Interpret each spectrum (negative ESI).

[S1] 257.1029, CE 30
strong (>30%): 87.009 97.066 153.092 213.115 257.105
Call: Composition C12H17O6-; not identified further. Observed at 6.1 min.
Peak assignments: 257.105: precursor | 153.092: C9H13O2- | 97.066: C6H9O- | 87.009: C3H3O3-

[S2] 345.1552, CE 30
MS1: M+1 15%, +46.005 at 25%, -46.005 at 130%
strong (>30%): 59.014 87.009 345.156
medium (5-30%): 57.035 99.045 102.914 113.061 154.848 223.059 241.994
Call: Composition C16H25O8-; not identified further. Observed at 6.1 min.
Peak assignments: 345.156: precursor | 113.061: C6H9O2- | 99.045: C5H7O2- | 87.009: C3H3O3- | 59.014: C2H3O2- | 57.035: C3H5O-

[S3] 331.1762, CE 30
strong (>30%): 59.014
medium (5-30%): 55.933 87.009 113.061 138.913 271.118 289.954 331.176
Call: Composition C16H27O7-; not identified further. Observed at 6.1 min.
Peak assignments: 331.176: precursor | 271.118: C13H19O6- loss of C3H8O | 113.061: C6H9O2- | 87.009: C3H3O3- | 59.014: C2H3O2-

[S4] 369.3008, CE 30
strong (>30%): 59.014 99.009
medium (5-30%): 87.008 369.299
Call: Composition C22H41O4-; not identified further. Observed at 6.1 min.
Peak assignments: 369.299: precursor | 99.009: C4H3O3- | 87.008: C3H3O3- | 59.014: C2H3O2-

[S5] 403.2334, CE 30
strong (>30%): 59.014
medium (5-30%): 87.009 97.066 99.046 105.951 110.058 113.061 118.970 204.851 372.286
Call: Composition C20H35O8-; not identified further. Observed at 6.2 min.
Peak assignments: 113.061: C6H9O2- | 99.046: C5H7O2- | 97.066: C6H9O- | 87.009: C3H3O3- | 59.014: C2H3O2-

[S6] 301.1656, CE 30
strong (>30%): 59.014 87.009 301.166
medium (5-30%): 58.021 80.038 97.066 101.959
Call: Composition C15H25O6-; not identified further. Observed at 6.1 min.
Peak assignments: 301.166: precursor | 97.066: C6H9O- | 87.009: C3H3O3- | 59.014: C2H3O2-

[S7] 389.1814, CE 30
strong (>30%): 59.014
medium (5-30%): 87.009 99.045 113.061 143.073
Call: Composition C18H29O9-; not identified further. Observed at 6.1 min.
Peak assignments: 113.061: C6H9O2- | 99.045: C5H7O2- | 87.009: C3H3O3- | 59.014: C2H3O2-

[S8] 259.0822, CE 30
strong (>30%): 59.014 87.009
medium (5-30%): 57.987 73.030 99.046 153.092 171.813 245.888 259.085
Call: Composition C11H15O7-; not identified further. Observed at 6.1 min.
Peak assignments: 259.085: precursor | 153.092: C9H13O2- | 99.046: C5H7O2- | 87.009: C3H3O3- | 73.030: C3H5O2- | 59.014: C2H3O2-

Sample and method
Instrument: Thermo Orbitrap ID-X Tribrid
Preparation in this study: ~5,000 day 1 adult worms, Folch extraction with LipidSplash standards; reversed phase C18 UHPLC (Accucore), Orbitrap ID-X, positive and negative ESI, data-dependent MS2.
Method: negative mode lipidomics, C18
Run type: pooled QC
Sample: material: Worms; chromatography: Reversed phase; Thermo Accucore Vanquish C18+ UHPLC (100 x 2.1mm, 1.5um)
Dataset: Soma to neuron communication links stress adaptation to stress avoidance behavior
